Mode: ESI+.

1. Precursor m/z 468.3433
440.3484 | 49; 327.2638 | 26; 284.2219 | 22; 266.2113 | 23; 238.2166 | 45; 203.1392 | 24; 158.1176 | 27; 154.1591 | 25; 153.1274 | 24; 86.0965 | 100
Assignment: Fragments: 440.3484 C24H46N3O4+, 327.2638 C18H35N2O3+, 238.2166 C15H28NO+, 203.1392 C9H19N2O3+, 158.1176 C8H16NO2+, 154.1591 C10H20N+. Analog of Xefoampeptide B (CCCCCCCC1CC(=O)NC(CC(C)C)C(=O)NC(CC(C)C)C(=O)NC(C(C)C)C(=O)O1); mass difference -28.0313, -C2H4. Likely C25H45N3O5, observed as [M+H]+. Treat the relationship as a lead only. Retention time: 306 s.

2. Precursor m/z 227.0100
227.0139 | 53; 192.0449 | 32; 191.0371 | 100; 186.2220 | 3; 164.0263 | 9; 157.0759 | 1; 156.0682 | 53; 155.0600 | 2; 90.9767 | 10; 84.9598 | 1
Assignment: Not annotated. Retention time: 278 s.

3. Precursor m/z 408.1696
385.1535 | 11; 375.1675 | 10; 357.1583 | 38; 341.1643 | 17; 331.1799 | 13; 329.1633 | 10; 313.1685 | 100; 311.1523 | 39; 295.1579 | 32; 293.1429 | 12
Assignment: No confident match or formula. Retention time: 266 s.

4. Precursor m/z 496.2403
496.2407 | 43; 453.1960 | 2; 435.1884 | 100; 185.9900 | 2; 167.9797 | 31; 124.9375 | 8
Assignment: Unknown. Retention time: 294 s.

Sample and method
The study covers: Pseudomonas, Bacillus
Instrument: Q Exactive
Medium: LB
Time: 96 hours
Title: Pseud Bac timecourse
Accession: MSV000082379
